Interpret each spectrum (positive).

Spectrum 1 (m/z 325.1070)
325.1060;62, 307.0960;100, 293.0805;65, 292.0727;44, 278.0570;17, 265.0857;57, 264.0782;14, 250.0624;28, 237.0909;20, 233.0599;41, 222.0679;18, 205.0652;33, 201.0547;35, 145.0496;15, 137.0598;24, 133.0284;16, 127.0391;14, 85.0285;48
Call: Fragment formulas: 307.0960 C19H15O4+, 293.0805 C18H13O4+, 265.0857 C17H13O3+, 233.0599 C16H9O2+, 201.0547 C12H9O3+, 85.0285 C4H5O2+. The ion is C19H17O5+. Observed at 526 s.

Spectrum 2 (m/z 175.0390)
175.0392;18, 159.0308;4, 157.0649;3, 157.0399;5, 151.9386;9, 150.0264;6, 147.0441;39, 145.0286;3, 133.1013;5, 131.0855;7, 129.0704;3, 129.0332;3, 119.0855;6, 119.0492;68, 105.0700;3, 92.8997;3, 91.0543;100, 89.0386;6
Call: The ion is C10H7O3+. Possibly formed in the source. Observed at 616 s.

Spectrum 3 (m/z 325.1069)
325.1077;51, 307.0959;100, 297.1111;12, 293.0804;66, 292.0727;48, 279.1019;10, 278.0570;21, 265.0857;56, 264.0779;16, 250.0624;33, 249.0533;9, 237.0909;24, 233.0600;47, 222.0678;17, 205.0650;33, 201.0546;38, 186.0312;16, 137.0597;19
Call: Fragments: 307.0959 C19H15O4+, 293.0804 C18H13O4+, 265.0857 C17H13O3+. The ion is C19H17O5+. Observed at 626 s.

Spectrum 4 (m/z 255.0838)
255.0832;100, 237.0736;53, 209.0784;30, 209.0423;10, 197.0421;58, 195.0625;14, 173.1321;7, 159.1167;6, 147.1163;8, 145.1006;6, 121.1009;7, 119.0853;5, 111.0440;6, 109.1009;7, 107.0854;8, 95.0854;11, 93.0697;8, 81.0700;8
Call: Main product ions: 237.0736 C10H14NaO5+, 209.0784 C9H14NaO4+, 197.0421 C7H10NaO5+, 195.0625 C8H12NaO4+. C10H16NaO6+; most likely C10H16O6 as [M+Na]+. No structure assigned. Observed at 561 s.

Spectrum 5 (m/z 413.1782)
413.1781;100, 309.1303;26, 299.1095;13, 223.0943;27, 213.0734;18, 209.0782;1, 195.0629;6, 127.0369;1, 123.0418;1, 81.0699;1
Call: Main product ions: 309.1303 C14H22NaO6+, 223.0943 C10H16NaO4+. C18H30NaO9+; most likely C18H30O9 as [M+Na]+. No structure assigned. Class: Carboxylic acids and derivatives. Observed at 620 s.
Chance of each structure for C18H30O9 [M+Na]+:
  16% CCOC(=O)CC(C)OC(=O)CC(C)OC(=O)CC(C)OC(=O)CC(C)O (in silico)
  84% something else

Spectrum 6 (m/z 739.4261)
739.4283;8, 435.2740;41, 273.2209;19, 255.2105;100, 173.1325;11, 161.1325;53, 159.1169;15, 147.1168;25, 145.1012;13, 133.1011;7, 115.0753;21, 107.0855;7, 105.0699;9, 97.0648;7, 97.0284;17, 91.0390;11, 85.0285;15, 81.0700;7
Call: Main product ions: 255.2105 C19H27+, 161.1325 C12H17+. The ion is C39H63O13+. Class: Steroids and steroid derivatives. Observed at 537 s.

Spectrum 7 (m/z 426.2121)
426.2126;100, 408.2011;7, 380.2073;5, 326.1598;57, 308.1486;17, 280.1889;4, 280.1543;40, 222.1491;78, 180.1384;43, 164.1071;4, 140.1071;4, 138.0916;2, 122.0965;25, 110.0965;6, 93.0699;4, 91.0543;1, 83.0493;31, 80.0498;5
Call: C21H32NO8+; most likely C21H31NO8 as [M+H]+. No structure assigned. Observed at 492 s.

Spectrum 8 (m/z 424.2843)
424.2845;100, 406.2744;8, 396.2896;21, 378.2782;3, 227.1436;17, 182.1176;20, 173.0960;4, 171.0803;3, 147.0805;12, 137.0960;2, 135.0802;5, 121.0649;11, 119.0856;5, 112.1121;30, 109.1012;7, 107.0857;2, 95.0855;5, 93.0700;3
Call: Peaks explained: 396.2896 C26H38NO2+, 227.1436 C16H19O+, 182.1176 C10H16NO2+, 112.1121 C7H14N+. The ion is C27H38NO3+. Observed at 677 s.

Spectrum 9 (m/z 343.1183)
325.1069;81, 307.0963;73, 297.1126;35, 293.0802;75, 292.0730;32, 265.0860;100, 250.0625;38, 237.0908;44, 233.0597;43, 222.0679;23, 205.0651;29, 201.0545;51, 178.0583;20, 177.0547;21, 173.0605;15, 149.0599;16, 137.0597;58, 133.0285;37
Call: Main product ions: 325.1069 C19H17O5+, 307.0963 C19H15O4+, 293.0802 C18H13O4+, 265.0860 C17H13O3+. The ion is C19H19O6+. Observed at 527 s.

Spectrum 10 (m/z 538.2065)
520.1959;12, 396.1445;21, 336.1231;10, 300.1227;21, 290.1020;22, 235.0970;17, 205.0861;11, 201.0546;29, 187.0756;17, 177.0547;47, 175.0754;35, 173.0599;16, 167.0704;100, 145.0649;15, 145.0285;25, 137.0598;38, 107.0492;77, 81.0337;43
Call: Fragment formulas: 177.0547 C10H9O3+, 167.0704 C9H11O3+, 107.0492 C7H7O+. C29H32NO9+; most likely C29H31NO9 as [M+H]+. No structure assigned. Observed at 528 s.

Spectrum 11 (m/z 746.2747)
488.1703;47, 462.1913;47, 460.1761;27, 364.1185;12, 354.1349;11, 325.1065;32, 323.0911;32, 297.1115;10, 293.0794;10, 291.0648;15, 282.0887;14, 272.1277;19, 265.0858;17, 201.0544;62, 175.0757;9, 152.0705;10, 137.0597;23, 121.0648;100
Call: Fragment formulas: 175.0757 C11H11O2+, 152.0705 C8H10NO2+, 137.0597 C8H9O2+, 121.0648 C8H9O+. C39H44N3O10S+; most likely C39H43N3O10S as [M+H]+. No structure assigned. Observed at 537 s.
Chance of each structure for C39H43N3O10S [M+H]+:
  7% COc1cc(C(SCC(N)C(=O)O)C2C(=O)N(CCc3ccc(O)cc3)C(c3ccc(O)c(OC)c3)C2C(=O)NCCc2ccc(O)cc2)ccc1O (in silico)
  5% COc1cc(C=C(C(=O)NCCc2ccc(O)cc2)C(C(=O)NCCc2ccc(O)cc2)C(SCC(N)C(=O)O)c2ccc(O)c(OC)c2)ccc1O (in silico)
  88% something else

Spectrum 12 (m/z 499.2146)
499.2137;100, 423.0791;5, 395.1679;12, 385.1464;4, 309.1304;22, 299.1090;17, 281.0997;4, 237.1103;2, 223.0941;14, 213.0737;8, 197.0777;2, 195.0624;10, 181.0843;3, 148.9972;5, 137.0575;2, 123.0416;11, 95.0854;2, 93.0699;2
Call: Assigned ions: 309.1304 C14H22NaO6+, 299.1090 C12H20NaO7+, 223.0941 C10H16NaO4+, 213.0737 C8H14NaO5+, 195.0624 C8H12NaO4+, 123.0416 C5H8NaO2+. C22H36NaO11+; most likely C22H36O11 as [M+Na]+. No structure assigned. Observed at 645 s.
Chance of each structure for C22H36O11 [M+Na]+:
  20% CCOC(=O)CC(C)OC(=O)CC(C)OC(=O)CC(C)OC(=O)CC(C)OC(=O)CC(C)O (in silico)
  80% something else

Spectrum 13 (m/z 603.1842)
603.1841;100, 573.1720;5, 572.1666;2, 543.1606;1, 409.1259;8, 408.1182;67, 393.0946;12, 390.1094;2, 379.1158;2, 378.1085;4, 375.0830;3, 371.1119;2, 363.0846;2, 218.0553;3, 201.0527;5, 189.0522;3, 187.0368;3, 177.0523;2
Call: Main product ions: 573.1720 C30H30NaO10+, 201.0527 C10H10NaO3+. C31H32NaO11+; most likely C31H32O11 as [M+Na]+. No structure assigned. Class: 2-arylbenzofuran flavonoids. Observed at 586 s.
Chance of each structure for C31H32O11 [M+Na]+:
  16% COc1cc(C(=O)C(CO)Oc2c(OC)cc(C3Oc4c(OC)cc(C=CC=O)cc4C3CO)cc2OC)ccc1O (in silico)
  84% something else

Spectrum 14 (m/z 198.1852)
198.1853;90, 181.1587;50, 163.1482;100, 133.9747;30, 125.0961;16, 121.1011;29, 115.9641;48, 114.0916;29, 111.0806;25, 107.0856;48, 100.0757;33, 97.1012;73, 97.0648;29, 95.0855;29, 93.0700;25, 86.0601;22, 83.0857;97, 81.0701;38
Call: Peaks explained: 163.1482 C12H19+, 83.0857 C6H11+. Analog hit: 3-hydroxylauric acid | CCCCCCCCCC(O)CC(=O)O | [M+H-H2O]+ | delta -0.9840 | +HN -O. That gives C12H24NO+. Most simply O replaced by NH (such as acid to amide), position undetermined. The scaffold is a hypothesis. Observed at 598 s.

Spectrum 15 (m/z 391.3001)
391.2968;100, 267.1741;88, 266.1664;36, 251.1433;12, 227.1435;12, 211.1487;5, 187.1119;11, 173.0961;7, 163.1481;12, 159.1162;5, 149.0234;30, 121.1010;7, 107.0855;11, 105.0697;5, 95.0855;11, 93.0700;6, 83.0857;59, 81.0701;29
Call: No annotation. Observed at 688 s.

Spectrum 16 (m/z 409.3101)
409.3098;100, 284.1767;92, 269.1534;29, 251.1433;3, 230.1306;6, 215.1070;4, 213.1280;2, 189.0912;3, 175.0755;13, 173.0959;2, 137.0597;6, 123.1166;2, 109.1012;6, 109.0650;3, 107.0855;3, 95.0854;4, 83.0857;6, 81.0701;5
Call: Assigned ions: 269.1534 C18H21O2+, 175.0755 C11H11O2+, 137.0597 C8H9O2+. C28H41O2+; most likely C28H40O2 as [M+H]+. No structure assigned. Class: Steroids and steroid derivatives. Observed at 670 s.
Chance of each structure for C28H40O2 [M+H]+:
  15% CC(C)C(C)C=CC(C)C1CCC2=C3C(=O)C=C4CC(=O)CCC4(C)C3CCC21C (in silico)
  85% something else

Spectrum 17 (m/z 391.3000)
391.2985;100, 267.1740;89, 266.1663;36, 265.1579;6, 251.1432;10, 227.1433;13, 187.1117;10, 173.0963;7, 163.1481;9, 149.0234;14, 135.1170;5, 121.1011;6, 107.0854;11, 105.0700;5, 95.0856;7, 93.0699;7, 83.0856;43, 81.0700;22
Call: Fragments: 267.1740 C19H23O+, 83.0856 C6H11+, 81.0700 C6H9+. Ion formula probably C28H39O+. Observed at 697 s.

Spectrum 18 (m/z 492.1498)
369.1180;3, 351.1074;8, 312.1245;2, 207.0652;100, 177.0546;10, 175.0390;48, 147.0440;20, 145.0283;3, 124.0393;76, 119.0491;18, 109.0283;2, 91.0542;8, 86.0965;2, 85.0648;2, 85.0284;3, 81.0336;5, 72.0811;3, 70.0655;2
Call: Assigned ions: 207.0652 C11H11O4+, 175.0390 C10H7O3+, 124.0393 C6H6NO2+. C23H26NO11+; most likely C23H25NO11 as [M+H]+. No structure assigned. Class: Cinnamic acids and derivatives. Observed at 491 s.
Chance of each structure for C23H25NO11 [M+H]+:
  21% COc1cc(C=CC(=O)OCC2OC(OC(=O)c3cccnc3)C(O)C(O)C2O)cc(OC)c1O (in silico)
  79% something else

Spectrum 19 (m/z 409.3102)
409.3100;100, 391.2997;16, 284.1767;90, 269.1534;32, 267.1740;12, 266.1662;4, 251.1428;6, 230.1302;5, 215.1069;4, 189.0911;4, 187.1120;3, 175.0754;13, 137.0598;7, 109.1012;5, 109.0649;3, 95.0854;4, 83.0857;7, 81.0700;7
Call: Fragment formulas: 391.2997 C28H39O+, 269.1534 C18H21O2+. C28H41O2+; most likely C28H40O2 as [M+H]+. No structure assigned. Class: Steroids and steroid derivatives. Observed at 705 s.
Chance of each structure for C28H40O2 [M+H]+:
  15% CC(C)C(C)C=CC(C)C1CCC2=C3C(=O)C=C4CC(=O)CCC4(C)C3CCC21C (in silico)
  85% something else

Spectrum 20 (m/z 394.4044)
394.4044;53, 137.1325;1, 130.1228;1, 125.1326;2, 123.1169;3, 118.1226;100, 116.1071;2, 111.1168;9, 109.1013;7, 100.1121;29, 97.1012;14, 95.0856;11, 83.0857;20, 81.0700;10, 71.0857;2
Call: Ion formula probably C26H52NO+. Observed at 680 s.

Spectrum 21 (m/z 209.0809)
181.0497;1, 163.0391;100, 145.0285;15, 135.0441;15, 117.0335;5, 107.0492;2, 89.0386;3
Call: Peaks explained: 163.0391 C9H7O3+, 145.0285 C9H5O2+, 135.0441 C8H7O2+. [M+H]+ of Ethyl caffeate (C11H12O4); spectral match. c1cc(C=CC(=O)OCC)cc(O)c1O. (Cinnamic acids and derivatives). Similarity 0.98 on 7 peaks. Observed at 583 s.

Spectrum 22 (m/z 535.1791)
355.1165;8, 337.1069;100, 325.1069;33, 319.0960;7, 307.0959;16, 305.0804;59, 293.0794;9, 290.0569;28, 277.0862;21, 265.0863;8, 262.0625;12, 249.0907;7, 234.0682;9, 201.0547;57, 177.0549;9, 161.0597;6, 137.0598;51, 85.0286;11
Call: Fragments: 337.1069 C20H17O5+, 325.1069 C19H17O5+, 201.0547 C12H9O3+, 137.0598 C8H9O2+. C26H31O12+; most likely C26H30O12 as [M+H]+. No structure assigned. Class: 2-arylbenzofuran flavonoids. Observed at 520 s.
Chance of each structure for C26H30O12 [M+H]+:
  7% COc1cc(C2Oc3c(OC)cc(C=CC(=O)OC4OC(CO)C(O)C(O)C4O)cc3C2CO)ccc1O (in silico)
  5% Aegineoside, COc1cc(C2Oc3c(OC)cc(C=CC(=O)O)cc3C2CO)ccc1OC1OC(CO)C(O)C(O)C1O
  88% something else

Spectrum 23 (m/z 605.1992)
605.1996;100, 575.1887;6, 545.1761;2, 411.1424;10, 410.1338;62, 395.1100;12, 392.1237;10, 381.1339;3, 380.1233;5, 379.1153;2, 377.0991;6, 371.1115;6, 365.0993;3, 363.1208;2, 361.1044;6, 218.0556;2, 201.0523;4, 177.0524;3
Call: Fragments: 575.1887 C30H32NaO10+, 395.1100 C20H20NaO7+, 381.1339 C22H21O6+, 377.0991 C20H18NaO6+, 361.1044 C20H18NaO5+, 201.0523 C10H10NaO3+. C31H34NaO11+; most likely C31H34O11 as [M+Na]+. No structure assigned. Class: 2-arylbenzofuran flavonoids. Observed at 568 s.
Chance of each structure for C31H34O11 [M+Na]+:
  18% COc1cc(C(=O)C(CO)Oc2c(OC)cc(C3Oc4c(OC)cc(C=CCO)cc4C3CO)cc2OC)ccc1O (in silico)
  82% something else

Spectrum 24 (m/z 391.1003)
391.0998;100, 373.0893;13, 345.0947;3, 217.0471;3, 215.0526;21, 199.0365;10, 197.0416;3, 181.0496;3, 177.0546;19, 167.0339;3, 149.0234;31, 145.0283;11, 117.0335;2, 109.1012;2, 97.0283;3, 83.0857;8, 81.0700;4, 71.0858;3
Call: Assigned ions: 373.0893 C17H18NaO8+, 215.0526 C7H12NaO6+, 177.0546 C10H9O3+, 149.0234 C8H5O3+. Level 3: C17H20O9 | [M+Na]+ | 3-O-Feruloylquinic acid or isomer | COc1cc(C=CC(=O)OC2CC(O)(C(=O)O)CC(O)C2O)ccc1O. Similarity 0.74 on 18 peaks. Observed at 559 s.

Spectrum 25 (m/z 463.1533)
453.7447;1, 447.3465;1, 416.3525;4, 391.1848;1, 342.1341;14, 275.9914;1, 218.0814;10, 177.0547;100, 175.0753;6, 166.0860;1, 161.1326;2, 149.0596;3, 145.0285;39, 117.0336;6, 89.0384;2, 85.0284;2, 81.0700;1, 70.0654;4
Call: Peaks explained: 177.0547 C10H9O3+, 145.0285 C9H5O2+. C22H27N2O7S+; most likely C22H26N2O7S as [M+H]+. No structure assigned. Class: Carboxylic acids and derivatives. Observed at 502 s.
Chance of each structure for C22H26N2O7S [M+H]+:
  14% COc1cc(C=CC(=O)NCC(SCC(N)C(=O)O)c2ccc(O)c(OC)c2)ccc1O (in silico)
  86% something else

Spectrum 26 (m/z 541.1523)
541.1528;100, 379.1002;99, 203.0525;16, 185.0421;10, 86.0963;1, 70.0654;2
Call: Main product ions: 203.0525 C6H12NaO6+, 185.0421 C6H10NaO5+. C22H30NaO14+; most likely C22H30O14 as [M+Na]+. No structure assigned. Observed at 492 s.

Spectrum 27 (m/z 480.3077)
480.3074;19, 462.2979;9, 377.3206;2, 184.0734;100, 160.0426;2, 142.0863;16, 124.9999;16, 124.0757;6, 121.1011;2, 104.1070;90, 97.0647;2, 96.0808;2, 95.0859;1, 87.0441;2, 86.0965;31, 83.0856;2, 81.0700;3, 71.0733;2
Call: Peaks explained: 462.2979 C23H45NO6P+, 184.0734 C5H15NO4P+, 142.0863 C7H12NO2+, 124.9999 C2H6O4P+, 104.1070 C5H14NO+, 86.0965 C5H12N+. [M+H]+ of LPC 15:1, C23H46NO7P (rule-based lipid annotation). Observed at 698 s.

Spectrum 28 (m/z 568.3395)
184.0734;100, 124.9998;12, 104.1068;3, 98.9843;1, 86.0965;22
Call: Assigned ions: 184.0734 C5H15NO4P+, 124.9998 C2H6O4P+, 86.0965 C5H12N+. LPC 22:6, C30H50NO7P, [M+H]+; lysophosphatidylcholine by its class-specific fragments. Observed at 713 s.

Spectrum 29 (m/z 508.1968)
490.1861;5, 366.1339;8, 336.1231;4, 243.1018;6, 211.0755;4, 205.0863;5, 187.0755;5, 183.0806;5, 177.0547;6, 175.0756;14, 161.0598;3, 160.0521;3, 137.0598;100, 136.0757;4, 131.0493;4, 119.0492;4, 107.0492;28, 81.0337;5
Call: Main product ions: 366.1339 C21H20NO5+, 175.0756 C11H11O2+, 137.0598 C8H9O2+, 107.0492 C7H7O+. The ion is C28H30NO8+. Observed at 529 s.

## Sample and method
Source: Solanum lycopersicum
Mass spectrometer: Q Exactive
Study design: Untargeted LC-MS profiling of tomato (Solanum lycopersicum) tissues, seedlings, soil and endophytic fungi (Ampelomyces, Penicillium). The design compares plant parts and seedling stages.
Sample metadata: extract: methanol-water (1:1); method: Scherzo column, positive ESI, Q Exactive; material: Seedling; time: 2 days post planting
Study: Tomato Endophyte Positive Mode
